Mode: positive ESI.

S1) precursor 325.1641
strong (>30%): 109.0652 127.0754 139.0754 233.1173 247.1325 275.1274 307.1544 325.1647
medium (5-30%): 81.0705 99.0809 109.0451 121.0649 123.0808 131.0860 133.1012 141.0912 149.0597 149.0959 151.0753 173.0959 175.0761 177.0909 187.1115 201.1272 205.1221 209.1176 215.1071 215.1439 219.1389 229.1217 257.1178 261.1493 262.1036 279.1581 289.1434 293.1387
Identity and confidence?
Ion C17H25O6+, likely [M+H]+ of C17H24O6; structure open. Retention 392 s.

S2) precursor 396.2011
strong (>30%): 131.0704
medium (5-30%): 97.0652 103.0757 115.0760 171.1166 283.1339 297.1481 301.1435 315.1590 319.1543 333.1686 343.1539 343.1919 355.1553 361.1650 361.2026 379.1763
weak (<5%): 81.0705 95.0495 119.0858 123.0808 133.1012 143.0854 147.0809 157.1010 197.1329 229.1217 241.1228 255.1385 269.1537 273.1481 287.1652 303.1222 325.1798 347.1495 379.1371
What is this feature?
Assigned ions: 379.1763 C20H27O7+, 361.1650 C20H25O6+, 131.0704 C6H11O3+. Ion C20H30NO7+, likely [M+NH4]+ of C20H26O7; structure open. Retention 395 s.

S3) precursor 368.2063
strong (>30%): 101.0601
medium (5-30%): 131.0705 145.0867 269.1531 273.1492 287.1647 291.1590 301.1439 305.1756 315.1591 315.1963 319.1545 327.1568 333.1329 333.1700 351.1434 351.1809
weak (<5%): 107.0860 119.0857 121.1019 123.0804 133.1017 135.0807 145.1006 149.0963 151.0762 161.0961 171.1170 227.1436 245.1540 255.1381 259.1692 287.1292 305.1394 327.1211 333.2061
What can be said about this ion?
Peaks explained: 351.1809 C19H27O6+, 333.1700 C19H25O5+, 315.1591 C19H23O4+, 305.1756 C18H25O4+, 287.1647 C18H23O3+, 101.0601 C5H9O2+. Ion C19H30NO6+, likely [M+NH4]+ of C19H26O6; structure open. Retention 420 s.

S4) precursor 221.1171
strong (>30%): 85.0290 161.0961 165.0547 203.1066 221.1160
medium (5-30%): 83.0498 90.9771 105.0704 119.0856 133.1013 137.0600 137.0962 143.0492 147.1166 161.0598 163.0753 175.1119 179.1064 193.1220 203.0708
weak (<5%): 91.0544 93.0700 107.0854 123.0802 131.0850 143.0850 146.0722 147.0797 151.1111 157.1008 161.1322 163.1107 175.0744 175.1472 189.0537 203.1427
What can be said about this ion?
Composition C13H17O3+; not identified further. Retention 388 s.

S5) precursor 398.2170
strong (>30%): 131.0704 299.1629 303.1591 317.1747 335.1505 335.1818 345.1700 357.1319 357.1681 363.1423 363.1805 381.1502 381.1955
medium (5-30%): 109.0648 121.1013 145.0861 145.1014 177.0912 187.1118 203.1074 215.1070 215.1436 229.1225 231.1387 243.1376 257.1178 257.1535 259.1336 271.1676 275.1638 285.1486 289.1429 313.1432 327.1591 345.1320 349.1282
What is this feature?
Assigned ions: 363.1805 C20H27O6+, 345.1700 C20H25O5+, 335.1505 C18H23O6+, 317.1747 C19H25O4+, 303.1591 C18H23O4+, 131.0704 C6H11O3+. Ion C20H32NO7+, likely [M+NH4]+ of C20H28O7; structure open. Retention 403 s.

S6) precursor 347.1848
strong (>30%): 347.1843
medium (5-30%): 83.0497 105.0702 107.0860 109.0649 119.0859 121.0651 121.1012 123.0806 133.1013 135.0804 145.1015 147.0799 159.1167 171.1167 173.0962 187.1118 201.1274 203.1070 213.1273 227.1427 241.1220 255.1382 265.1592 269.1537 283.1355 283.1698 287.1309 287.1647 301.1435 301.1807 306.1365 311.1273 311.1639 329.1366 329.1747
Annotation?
Composition C20H27O5+; not identified further. Retention 400 s.

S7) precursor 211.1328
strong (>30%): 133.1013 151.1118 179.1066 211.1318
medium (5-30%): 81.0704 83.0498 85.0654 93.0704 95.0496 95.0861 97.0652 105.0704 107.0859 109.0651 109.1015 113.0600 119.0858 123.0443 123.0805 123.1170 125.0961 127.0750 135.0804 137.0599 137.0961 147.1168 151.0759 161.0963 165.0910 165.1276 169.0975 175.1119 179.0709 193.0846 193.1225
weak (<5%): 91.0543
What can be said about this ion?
Composition C12H19O3+; not identified further. Retention 419 s.

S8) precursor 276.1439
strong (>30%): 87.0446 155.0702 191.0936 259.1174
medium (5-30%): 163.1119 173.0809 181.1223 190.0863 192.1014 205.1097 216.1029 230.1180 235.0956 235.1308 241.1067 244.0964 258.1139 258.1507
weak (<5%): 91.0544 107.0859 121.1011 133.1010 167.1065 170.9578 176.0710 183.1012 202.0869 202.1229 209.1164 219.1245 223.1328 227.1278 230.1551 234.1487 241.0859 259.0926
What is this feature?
Assigned ions: 259.1174 C12H19O6+, 155.0702 C8H11O3+. Composition C12H22NO6+; not identified further. Retention 404 s.

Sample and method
Source given for the study: environmental samples
MS platform: Q Exactive
Preparation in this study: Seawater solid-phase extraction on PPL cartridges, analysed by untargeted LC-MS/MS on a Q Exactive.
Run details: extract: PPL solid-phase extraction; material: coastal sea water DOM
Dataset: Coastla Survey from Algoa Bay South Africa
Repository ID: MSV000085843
